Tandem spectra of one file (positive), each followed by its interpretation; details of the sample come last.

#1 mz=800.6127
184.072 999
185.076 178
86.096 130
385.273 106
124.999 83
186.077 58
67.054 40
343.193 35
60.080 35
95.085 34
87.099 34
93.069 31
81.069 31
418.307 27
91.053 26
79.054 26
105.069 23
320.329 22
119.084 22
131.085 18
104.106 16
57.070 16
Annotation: Peaks explained: 184.072 C5H15NO4P+, 124.999 C2H6O4P+, 86.096 C5H12N+. The ion is C45H87NO8P+. Likely class: Glycerophospholipids. Confidence 1.00. Eluted at 984 s.

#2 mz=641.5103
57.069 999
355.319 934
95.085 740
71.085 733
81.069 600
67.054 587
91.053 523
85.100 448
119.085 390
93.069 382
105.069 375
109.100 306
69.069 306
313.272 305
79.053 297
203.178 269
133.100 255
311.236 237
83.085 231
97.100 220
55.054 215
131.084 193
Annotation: Main product ions: 355.319 C22H43O3+, 95.085 C7H11+, 81.069 C6H9+, 71.085 C5H11+, 67.054 C5H7+, 57.069 C4H9+. Best formula C41H68O5 as [M+H]+; not identified further. Eluted at 990 s.

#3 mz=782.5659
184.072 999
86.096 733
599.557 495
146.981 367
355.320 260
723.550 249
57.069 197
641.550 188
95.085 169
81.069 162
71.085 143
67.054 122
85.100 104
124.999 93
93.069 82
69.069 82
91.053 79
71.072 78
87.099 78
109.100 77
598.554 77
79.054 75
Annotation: Fragments: 599.557 C37H75O5+, 146.981 C2H5NaO4P+, 95.085 C7H11+, 86.096 C5H12N+, 81.069 C6H9+, 57.069 C4H9+. The ion is C42H82NNaO8P+. Likely class: Glycerophospholipids. Confidence 0.95. Eluted at 993 s.

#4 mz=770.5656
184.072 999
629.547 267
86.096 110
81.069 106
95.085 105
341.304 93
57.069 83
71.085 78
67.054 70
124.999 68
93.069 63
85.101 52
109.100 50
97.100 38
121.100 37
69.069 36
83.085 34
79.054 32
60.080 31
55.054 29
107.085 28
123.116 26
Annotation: Fragments: 629.547 C41H73O4+, 184.072 C5H15NO4P+, 86.096 C5H12N+, 81.069 C6H9+. The ion is C43H81NO8P+. Likely class: Glycerophospholipids. Confidence 0.99. Eluted at 983 s.

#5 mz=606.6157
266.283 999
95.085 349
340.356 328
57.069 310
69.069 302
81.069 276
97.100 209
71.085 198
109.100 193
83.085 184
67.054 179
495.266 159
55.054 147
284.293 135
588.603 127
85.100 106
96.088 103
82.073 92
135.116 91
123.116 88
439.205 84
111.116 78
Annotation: Fragments: 340.356 C22H46NO+, 266.283 C18H36N+, 95.085 C7H11+, 57.069 C4H9+. The ion is C40H80NO2+. Confidence 0.94. Eluted at 990 s.

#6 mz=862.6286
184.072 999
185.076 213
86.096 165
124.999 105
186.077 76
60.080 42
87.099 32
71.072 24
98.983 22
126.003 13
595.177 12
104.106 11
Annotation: Fragment formulas: 184.072 C5H15NO4P+, 124.999 C2H6O4P+, 86.096 C5H12N+, 60.080 C3H10N+. PC 42:6, C50H88NO8P, [M+H]+; phosphatidylcholine by its class-specific fragments. Eluted at 987 s.

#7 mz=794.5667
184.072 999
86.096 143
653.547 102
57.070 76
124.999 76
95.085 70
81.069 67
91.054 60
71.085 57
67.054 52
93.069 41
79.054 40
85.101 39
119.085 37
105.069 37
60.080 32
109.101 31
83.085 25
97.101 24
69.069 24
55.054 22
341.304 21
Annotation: The ion is C45H81NO8P+. Likely class: Glycerophospholipids. Confidence 0.99. Eluted at 984 s.

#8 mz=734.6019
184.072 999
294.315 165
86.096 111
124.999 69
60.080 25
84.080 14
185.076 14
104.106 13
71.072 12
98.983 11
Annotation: Main product ions: 184.072 C5H15NO4P+, 86.096 C5H12N+. ether phosphatidylcholine; PC O-33:0; C41H84NO7P; [M+H]+. Eluted at 988 s.

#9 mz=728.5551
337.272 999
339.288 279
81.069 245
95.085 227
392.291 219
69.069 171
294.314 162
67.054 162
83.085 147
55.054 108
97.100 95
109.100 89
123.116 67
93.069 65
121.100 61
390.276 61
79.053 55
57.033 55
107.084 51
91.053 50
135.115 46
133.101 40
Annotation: Fragment formulas: 339.288 C21H39O3+, 337.272 C21H37O3+, 81.069 C6H9+. The ion is C41H79NO7P+. Likely class: Glycerophospholipids. Confidence 1.00. Eluted at 997 s.

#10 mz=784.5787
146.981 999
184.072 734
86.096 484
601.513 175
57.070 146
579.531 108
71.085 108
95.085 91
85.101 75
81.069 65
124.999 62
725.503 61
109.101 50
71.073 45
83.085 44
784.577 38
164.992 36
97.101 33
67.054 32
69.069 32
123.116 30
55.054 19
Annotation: Peaks explained: 579.531 C37H71O4+, 146.981 C2H5NaO4P+, 86.096 C5H12N+, 71.085 C5H11+. [M+Na]+ of C42H84NO8P. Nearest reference: PC 34:0; the fit is partial. Sum composition; the individual chains are not resolved. Belongs to phosphatidylcholine. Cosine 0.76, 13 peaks. Eluted at 997 s.

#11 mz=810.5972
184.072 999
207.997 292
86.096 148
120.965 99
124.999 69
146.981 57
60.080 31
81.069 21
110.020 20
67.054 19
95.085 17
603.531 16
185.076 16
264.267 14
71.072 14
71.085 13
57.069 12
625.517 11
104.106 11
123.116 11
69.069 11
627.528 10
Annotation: Main product ions: 184.072 C5H15NO4P+, 124.999 C2H6O4P+, 86.096 C5H12N+. C46H85NO8P+; most likely C46H84NO8P as [M+H]+. No structure assigned. Likely class: Glycerophospholipids. Confidence 0.91. Eluted at 996 s.

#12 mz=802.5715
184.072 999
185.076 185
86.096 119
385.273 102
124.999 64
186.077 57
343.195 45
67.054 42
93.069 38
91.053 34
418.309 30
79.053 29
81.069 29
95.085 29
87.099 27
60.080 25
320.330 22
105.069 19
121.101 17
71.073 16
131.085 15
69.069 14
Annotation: Peaks explained: 184.072 C5H15NO4P+, 124.999 C2H6O4P+, 86.096 C5H12N+, 67.054 C5H7+. The ion is best explained as C47H81NO7P+. Eluted at 986 s.

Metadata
MS platform: Orbitrap Fusion Lumos
Method: C18 HSS T3, positive mode
Run type: blank
Study: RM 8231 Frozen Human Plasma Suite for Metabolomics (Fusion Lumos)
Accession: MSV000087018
